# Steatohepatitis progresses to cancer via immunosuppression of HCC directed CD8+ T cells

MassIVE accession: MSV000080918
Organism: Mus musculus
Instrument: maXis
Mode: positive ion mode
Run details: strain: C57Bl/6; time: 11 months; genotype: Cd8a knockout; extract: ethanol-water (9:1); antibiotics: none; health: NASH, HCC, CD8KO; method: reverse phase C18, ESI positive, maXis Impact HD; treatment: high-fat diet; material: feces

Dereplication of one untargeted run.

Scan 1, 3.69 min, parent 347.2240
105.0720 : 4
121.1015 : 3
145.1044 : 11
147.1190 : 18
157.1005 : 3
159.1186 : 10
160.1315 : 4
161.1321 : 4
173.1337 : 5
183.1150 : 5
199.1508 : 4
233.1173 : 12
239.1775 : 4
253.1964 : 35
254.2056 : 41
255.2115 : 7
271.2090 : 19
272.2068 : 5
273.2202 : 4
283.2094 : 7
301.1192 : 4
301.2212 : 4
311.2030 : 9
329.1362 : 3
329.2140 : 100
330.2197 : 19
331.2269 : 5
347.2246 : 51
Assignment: Composition C21H31O4+; not identified further. Likely class: Steroids and steroid derivatives. Estimated probability 1.00.
Peak assignments: 347.2246 precursor; 329.2140 C21H29O3+ (H2O lost); 311.2030 C21H27O2+ (2 H2O lost); 273.2202 C19H29O+ (C2H2O3 lost); 253.1964 C19H25+ (C2H6O4 lost); 239.1775 C18H23+ (C3H8O4 lost); 233.1173 C14H17O3+ (C7H14O lost); 183.1150 C14H15+ (C7H16O4 lost); 173.1337 C13H17+ (C8H14O4 lost); 161.1321 C12H17+ (C9H14O4 lost)

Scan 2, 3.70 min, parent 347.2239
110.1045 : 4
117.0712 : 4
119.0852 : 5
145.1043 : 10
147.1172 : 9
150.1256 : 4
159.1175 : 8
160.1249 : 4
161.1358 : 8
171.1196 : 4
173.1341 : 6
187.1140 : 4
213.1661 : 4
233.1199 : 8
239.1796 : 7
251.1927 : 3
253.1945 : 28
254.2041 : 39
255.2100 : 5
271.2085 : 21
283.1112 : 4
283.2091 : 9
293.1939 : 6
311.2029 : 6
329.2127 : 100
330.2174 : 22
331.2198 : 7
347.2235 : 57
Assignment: Composition C21H31O4+; not identified further. Likely class: Steroids and steroid derivatives. Estimated probability 1.00.
Peak assignments: 347.2235 precursor; 329.2127 C21H29O3+ (H2O lost); 311.2029 C21H27O2+ (2 H2O lost); 271.2085 C19H27O+ (C2H4O3 lost); 253.1945 C19H25+ (C2H6O4 lost); 239.1796 C18H23+ (C3H8O4 lost); 173.1341 C13H17+ (C8H14O4 lost); 159.1175 C12H15+ (C9H16O4 lost); 147.1172 C11H15+; 119.0852 C9H11+

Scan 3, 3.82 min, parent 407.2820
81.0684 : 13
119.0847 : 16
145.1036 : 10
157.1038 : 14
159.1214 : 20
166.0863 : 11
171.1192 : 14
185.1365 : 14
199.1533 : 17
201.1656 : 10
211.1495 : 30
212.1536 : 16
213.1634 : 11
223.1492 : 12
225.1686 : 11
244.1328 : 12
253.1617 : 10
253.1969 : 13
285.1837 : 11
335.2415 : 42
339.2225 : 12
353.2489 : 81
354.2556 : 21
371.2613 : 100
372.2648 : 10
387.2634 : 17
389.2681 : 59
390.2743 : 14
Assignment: Composition C24H39O5+; not identified further. Likely class: Steroids and steroid derivatives. Estimated probability 0.98.
Peak assignments: 389.2681 C24H37O4+ (H2O lost); 371.2613 C24H35O3+ (2 H2O lost); 353.2489 C24H33O2+ (3 H2O lost); 223.1492 C17H19+ (C7H20O5 lost); 213.1634 C16H21+ (C8H18O5 lost); 211.1495 C16H19+ (C8H20O5 lost); 201.1656 C15H21+; 119.0847 C9H11+; 81.0684 C6H9+

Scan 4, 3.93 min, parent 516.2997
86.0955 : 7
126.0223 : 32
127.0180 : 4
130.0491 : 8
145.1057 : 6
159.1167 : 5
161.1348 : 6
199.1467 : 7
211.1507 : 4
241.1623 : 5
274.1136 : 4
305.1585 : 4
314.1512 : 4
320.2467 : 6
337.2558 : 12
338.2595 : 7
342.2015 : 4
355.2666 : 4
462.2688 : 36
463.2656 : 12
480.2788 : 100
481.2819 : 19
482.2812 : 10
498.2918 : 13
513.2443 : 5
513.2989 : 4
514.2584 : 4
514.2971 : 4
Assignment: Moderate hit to taurohyocholic acid, O=S(=O)(O)CCNC(=O)CCC(C)C1CCC2C3C(O)C(O)C4CC(O)CCC4(C)C3CCC12C; C26H45NO7S as [M+H]+. The formula is firmer than the structure. Compound class: Steroids and steroid derivatives.
Peak assignments: 498.2918 C26H44NO6S+ (H2O lost); 480.2788 C26H42NO5S+ (2 H2O lost); 462.2688 C26H40NO4S+ (3 H2O lost); 126.0223 C2H8NO3S+

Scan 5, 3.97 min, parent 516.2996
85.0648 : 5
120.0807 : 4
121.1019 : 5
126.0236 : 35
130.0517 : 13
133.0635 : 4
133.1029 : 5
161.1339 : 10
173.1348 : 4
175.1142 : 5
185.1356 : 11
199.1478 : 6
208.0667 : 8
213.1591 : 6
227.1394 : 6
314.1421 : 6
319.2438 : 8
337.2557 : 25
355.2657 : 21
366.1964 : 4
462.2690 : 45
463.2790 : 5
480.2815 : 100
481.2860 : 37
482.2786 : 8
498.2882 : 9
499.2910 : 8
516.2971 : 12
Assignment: [M+H]+ of C26H45NO7S. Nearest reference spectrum taurohyocholic acid, CC(CCC(=O)NCCS(=O)(=O)O)C1CCC2C3C(O)C(O)C4CC(O)CCC4(C)C3CCC12C; the fit is partial, so an isomer is as likely. Compound class: Lipids and lipid-like molecules > Steroids and steroid derivatives.
Peak assignments: 516.2971 precursor; 498.2882 C26H44NO6S+ (H2O lost); 480.2815 C26H42NO5S+ (2 H2O lost); 462.2690 C26H40NO4S+ (3 H2O lost); 126.0236 C2H8NO3S+

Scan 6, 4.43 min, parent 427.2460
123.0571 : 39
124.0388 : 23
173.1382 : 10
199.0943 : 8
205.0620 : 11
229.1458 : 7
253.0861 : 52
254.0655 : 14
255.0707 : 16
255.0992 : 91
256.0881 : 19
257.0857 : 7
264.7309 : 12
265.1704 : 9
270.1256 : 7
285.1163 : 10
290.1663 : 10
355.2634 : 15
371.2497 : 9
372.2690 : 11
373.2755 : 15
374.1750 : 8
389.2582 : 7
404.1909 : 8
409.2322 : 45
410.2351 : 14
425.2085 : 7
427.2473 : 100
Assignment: Composition C24H36NaO5+; not identified further. Another ion of the same compound would help confirm this. Estimated probability 0.93.
Peak assignments: 427.2473 precursor; 409.2322 C24H34NaO4+ (H2O lost); 255.0992 C14H16NaO3+ (C10H20O2 lost); 253.0861 C14H14NaO3+ (C10H22O2 lost); 229.1458 C12H21O4+ (C12H15NaO lost)

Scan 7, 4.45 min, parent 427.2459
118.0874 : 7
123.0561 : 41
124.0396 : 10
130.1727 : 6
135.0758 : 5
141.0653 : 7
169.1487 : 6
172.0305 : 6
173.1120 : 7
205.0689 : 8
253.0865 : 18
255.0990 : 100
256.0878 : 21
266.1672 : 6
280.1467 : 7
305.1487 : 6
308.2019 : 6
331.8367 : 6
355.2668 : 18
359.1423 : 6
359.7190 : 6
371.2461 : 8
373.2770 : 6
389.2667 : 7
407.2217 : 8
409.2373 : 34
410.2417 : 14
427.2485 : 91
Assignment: Composition C24H36NaO5+; not identified further. Another ion of the same compound would help confirm this. Estimated probability 0.95.
Peak assignments: 427.2485 precursor; 409.2373 C24H34NaO4+ (H2O lost); 255.0990 C14H16NaO3+ (C10H20O2 lost)

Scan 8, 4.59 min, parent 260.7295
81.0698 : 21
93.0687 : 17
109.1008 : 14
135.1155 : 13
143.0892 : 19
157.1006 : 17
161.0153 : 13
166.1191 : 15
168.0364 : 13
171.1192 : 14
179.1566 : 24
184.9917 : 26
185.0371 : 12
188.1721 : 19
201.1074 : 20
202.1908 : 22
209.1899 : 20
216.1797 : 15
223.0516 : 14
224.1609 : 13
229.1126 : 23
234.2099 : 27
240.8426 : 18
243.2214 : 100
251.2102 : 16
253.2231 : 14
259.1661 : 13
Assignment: No confident match or formula.

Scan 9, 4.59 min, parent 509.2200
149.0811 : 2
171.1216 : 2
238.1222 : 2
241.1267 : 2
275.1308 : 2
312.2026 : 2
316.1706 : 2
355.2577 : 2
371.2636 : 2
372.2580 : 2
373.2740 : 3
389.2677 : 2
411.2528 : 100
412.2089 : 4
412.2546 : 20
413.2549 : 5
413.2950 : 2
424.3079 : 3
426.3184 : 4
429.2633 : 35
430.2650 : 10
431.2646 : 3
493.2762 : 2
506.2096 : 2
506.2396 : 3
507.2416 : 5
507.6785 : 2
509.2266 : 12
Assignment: Ion C24H38NaO8S+, likely [M+Na]+ of C24H38O8S; structure open. Likely class: Steroids and steroid derivatives. Estimated probability 0.95.
Peak assignments: 429.2633 C24H38NaO5+ (SO3 lost); 411.2528 C24H36NaO4+ (H2O4S lost)
Structure candidates for C24H38O8S [M+Na]+, most likely first: CC(CCC(=O)O)C1CCC2C3C(O)CC4CC(OS(=O)(=O)O)CCC4(C)C3CC(=O)C12C (in silico) 0.13; CC(CCC(=O)O)C1CCC2C3C(OS(=O)(=O)O)CC4CC(=O)CCC4(C)C3CC(O)C12C 0.13; CC(CCC(=O)O)C1CCC2C3C(=O)CC4CC(O)CCC4(C)C3CC(OS(=O)(=O)O)C12C (in silico) 0.03; not listed 0.71

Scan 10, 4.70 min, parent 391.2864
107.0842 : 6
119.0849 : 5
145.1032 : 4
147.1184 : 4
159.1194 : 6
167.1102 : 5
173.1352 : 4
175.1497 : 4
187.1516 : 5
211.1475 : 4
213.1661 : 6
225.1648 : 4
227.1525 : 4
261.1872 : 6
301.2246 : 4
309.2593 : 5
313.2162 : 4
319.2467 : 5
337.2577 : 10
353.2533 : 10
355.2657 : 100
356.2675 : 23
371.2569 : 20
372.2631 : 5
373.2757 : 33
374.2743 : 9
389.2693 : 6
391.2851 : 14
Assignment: Composition C24H39O4+; not identified further. Likely class: Steroids and steroid derivatives. Estimated probability 1.00.
Peak assignments: 391.2851 precursor; 373.2757 C24H37O3+ (H2O lost); 355.2657 C24H35O2+ (2 H2O lost); 309.2593 C23H33+ (CH6O4 lost); 261.1872 C17H25O2+ (C7H14O2 lost); 175.1497 C13H19+; 147.1184 C11H15+; 119.0849 C9H11+; 107.0842 C8H11+

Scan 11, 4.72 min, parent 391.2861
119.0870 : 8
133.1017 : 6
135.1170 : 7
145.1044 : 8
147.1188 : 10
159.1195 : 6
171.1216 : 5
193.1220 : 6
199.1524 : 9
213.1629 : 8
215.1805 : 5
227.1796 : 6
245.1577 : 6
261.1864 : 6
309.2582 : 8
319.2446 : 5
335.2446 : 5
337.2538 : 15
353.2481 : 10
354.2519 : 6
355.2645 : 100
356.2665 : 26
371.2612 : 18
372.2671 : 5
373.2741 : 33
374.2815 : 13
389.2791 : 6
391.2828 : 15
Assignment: Composition C24H39O4+; not identified further. Likely class: Steroids and steroid derivatives. Estimated probability 1.00.
Peak assignments: 373.2741 C24H37O3+ (H2O lost); 355.2645 C24H35O2+ (2 H2O lost); 337.2538 C24H33O+ (3 H2O lost); 319.2446 C24H31+ (H8O4 lost); 309.2582 C23H33+ (CH6O4 lost); 261.1864 C17H25O2+ (C7H14O2 lost); 227.1796 C17H23+ (C7H16O4 lost); 215.1805 C16H23+ (C8H16O4 lost); 213.1629 C16H21+ (C8H18O4 lost); 193.1220 C12H17O2+ (C12H22O2 lost); 135.1170 C10H15+; 133.1017 C10H13+; 119.0870 C9H11+

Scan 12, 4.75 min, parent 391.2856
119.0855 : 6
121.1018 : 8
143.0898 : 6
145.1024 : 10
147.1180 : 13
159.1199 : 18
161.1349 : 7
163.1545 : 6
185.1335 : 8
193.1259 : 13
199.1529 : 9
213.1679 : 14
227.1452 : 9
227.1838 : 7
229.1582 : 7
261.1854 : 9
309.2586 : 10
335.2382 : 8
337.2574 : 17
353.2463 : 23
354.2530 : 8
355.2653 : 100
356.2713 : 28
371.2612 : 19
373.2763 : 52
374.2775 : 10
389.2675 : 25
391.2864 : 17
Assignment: Composition C24H39O4+; not identified further. Likely class: Steroids and steroid derivatives. Estimated probability 1.00.
Peak assignments: 391.2864 precursor; 373.2763 C24H37O3+ (H2O lost); 355.2653 C24H35O2+ (2 H2O lost); 309.2586 C23H33+ (CH6O4 lost); 261.1854 C17H25O2+ (C7H14O2 lost); 229.1582 C16H21O+ (C8H18O3 lost); 185.1335 C14H17+; 147.1180 C11H15+; 145.1024 C11H13+; 121.1018 C9H13+; 119.0855 C9H11+

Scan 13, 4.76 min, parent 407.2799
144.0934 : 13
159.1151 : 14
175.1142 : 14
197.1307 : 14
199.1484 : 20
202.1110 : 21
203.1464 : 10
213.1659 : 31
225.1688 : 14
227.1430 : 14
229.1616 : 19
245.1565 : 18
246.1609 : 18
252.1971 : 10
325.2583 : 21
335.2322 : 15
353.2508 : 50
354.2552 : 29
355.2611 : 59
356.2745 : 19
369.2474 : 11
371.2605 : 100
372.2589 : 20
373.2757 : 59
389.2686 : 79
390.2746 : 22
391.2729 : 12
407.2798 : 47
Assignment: Composition C24H39O5+; not identified further. Likely class: Steroids and steroid derivatives. Estimated probability 0.98.
Peak assignments: 407.2798 precursor; 389.2686 C24H37O4+ (H2O lost); 371.2605 C24H35O3+ (2 H2O lost); 353.2508 C24H33O2+ (3 H2O lost); 213.1659 C16H21+ (C8H18O5 lost); 199.1484 C15H19+; 197.1307 C15H17+; 159.1151 C12H15+

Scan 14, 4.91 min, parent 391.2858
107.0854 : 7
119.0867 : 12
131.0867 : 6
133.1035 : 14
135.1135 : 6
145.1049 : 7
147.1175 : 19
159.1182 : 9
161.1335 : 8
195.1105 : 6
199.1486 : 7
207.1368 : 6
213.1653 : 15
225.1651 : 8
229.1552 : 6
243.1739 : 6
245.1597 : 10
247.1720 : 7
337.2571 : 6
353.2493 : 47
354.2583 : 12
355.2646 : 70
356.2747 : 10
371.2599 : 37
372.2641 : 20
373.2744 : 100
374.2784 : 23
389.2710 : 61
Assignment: Composition C24H39O4+; not identified further. Likely class: Steroids and steroid derivatives. Estimated probability 1.00.
Peak assignments: 373.2744 C24H37O3+ (H2O lost); 355.2646 C24H35O2+ (2 H2O lost); 243.1739 C17H23O+ (C7H16O3 lost); 213.1653 C16H21+ (C8H18O4 lost); 207.1368 C13H19O2+ (C11H20O2 lost); 199.1486 C15H19+ (C9H20O4 lost); 161.1335 C12H17+; 159.1182 C12H15+; 147.1175 C11H15+; 131.0867 C10H11+; 119.0867 C9H11+; 107.0854 C8H11+

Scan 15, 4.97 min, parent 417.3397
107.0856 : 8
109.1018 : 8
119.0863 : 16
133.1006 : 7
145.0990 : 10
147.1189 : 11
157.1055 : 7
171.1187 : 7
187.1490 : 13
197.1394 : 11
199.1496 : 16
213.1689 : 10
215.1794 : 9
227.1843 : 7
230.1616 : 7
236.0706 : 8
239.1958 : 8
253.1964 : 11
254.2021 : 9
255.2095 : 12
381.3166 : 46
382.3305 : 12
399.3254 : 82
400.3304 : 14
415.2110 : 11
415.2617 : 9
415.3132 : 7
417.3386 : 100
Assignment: Composition C27H45O3+; not identified further. Likely class: Steroids and steroid derivatives. Estimated probability 0.95.
Peak assignments: 417.3386 precursor; 399.3254 C27H43O2+ (H2O lost); 381.3166 C27H41O+ (2 H2O lost); 255.2095 C19H27+ (C8H18O3 lost); 215.1794 C16H23+; 199.1496 C15H19+; 187.1490 C14H19+; 133.1006 C10H13+; 119.0863 C9H11+; 109.1018 C8H13+; 107.0856 C8H11+
Structure candidates for C27H44O3 [M+H]+, most likely first: Calcitriol, C=C1C(=CC=C2CCCC3(C)C2CCC3C(C)CCCC(C)(C)O)CC(O)CC1O 0.10; 20S,23-dihydroxycholecalciferol, C=C1CCC(O)CC1=CC=C1CCCC2(C)C1CCC2C(C)(O)CC(O)CC(C)C 0.08; Secalciferol, C=C1CCC(O)CC1=CC=C1CCCC2(C)C1CCC2C(C)CCC(O)C(C)(C)O 0.04; not listed 0.78

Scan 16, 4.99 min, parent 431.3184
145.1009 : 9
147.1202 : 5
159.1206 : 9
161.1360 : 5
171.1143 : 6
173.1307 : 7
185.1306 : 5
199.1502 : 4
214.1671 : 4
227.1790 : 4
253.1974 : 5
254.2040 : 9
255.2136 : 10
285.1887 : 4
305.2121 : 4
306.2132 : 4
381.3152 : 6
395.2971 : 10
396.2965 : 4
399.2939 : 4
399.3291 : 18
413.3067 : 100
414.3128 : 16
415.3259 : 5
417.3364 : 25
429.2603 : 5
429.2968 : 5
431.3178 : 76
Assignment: Composition C27H43O4+; not identified further. Likely class: Steroids and steroid derivatives. Estimated probability 0.97.
Peak assignments: 431.3178 precursor; 413.3067 C27H41O3+ (H2O lost); 395.2971 C27H39O2+ (2 H2O lost); 253.1974 C19H25+ (C8H18O4 lost); 227.1790 C17H23+; 185.1306 C14H17+; 173.1307 C13H17+; 145.1009 C11H13+

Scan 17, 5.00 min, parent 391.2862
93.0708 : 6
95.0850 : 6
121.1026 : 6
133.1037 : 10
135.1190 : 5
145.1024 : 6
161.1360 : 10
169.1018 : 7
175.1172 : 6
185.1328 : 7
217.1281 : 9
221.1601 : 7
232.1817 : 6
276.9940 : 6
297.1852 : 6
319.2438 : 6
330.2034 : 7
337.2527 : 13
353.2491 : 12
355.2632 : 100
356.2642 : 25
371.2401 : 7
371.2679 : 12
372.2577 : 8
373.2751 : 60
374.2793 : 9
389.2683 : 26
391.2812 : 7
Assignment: Composition C24H39O4+; not identified further. Estimated probability 0.97.
Peak assignments: 391.2812 precursor; 373.2751 C24H37O3+ (H2O lost); 355.2632 C24H35O2+ (2 H2O lost); 337.2527 C24H33O+ (3 H2O lost); 319.2438 C24H31+ (H8O4 lost); 185.1328 C14H17+; 169.1018 C13H13+; 145.1024 C11H13+; 121.1026 C9H13+; 95.0850 C7H11+; 93.0708 C7H9+

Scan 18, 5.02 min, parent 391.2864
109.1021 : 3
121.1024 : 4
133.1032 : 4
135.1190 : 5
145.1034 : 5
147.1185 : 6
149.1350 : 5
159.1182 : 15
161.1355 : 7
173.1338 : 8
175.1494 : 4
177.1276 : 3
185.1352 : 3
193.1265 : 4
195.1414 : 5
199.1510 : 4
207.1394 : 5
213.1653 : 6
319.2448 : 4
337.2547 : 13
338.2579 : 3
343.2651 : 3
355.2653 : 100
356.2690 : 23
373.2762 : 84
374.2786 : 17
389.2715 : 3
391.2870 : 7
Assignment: Composition C24H39O4+; not identified further. Likely class: Steroids and steroid derivatives. Estimated probability 1.00.
Peak assignments: 391.2870 precursor; 373.2762 C24H37O3+ (H2O lost); 355.2653 C24H35O2+ (2 H2O lost); 337.2547 C24H33O+ (3 H2O lost); 213.1653 C16H21+ (C8H18O4 lost); 207.1394 C13H19O2+ (C11H20O2 lost); 175.1494 C13H19+; 173.1338 C13H17+; 159.1182 C12H15+

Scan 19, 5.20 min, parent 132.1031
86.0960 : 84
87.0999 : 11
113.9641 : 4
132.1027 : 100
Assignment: Ion C6H14NO2+, likely [M+H]+ of C6H13NO2; structure open. Likely class: Carboxylic acids and derivatives. Estimated probability 0.99.
Peak assignments: 132.1027 precursor; 86.0960 C5H12N+ (CH2O2 lost)
Structure candidates for C6H13NO2 [M+H]+, most likely first: Leucine, CC(C)CC(N)C(=O)O 0.25; Isoleucine, CCC(C)C(N)C(=O)O 0.08; not listed 0.67

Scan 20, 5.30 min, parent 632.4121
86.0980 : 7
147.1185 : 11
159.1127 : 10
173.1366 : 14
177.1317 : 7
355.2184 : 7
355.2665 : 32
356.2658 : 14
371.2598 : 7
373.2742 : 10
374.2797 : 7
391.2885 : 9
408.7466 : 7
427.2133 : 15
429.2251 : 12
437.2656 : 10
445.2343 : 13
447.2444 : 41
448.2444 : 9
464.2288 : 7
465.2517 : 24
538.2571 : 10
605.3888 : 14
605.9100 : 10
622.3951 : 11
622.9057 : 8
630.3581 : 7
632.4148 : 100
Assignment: No annotation.

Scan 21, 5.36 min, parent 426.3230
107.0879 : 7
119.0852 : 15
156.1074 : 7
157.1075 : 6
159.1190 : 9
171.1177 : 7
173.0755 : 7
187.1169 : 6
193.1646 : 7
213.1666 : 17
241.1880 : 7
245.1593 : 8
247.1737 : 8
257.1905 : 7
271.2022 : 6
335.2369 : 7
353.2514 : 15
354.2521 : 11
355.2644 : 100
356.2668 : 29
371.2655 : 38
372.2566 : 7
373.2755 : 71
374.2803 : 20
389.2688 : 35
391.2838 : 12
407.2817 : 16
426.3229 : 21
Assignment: Composition C24H44NO5+; not identified further. Likely class: Steroids and steroid derivatives. Estimated probability 1.00.
Peak assignments: 426.3229 precursor; 391.2838 C24H39O4+ (H2O + NH3 lost); 373.2755 C24H37O3+ (2 H2O + NH3 lost); 355.2644 C24H35O2+ (H9NO3 lost); 171.1177 C13H15+; 119.0852 C9H11+

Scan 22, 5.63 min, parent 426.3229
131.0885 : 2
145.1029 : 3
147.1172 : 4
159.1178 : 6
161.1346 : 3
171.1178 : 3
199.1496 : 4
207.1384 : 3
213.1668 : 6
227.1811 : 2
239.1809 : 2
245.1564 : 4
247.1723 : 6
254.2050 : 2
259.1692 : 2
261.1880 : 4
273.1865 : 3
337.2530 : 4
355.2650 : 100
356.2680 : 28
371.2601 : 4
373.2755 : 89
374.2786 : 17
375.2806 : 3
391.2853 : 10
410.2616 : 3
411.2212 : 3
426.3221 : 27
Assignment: Neutral formula C24H40O5 ([M+NH4]+); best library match cholic acid, SMILES CC(CCC(=O)O)C1CCC2C3C(O)CC4CC(O)CCC4(C)C3CC(O)C12C. Compound class: Steroids and steroid derivatives.
Peak assignments: 426.3221 precursor; 391.2853 C24H39O4+ (H2O + NH3 lost); 373.2755 C24H37O3+ (2 H2O + NH3 lost); 355.2650 C24H35O2+ (H9NO3 lost); 337.2530 C24H33O+ (H11NO4 lost); 227.1811 C17H23+ (C7H21NO5 lost); 199.1496 C15H19+; 171.1178 C13H15+; 159.1178 C12H15+; 147.1172 C11H15+
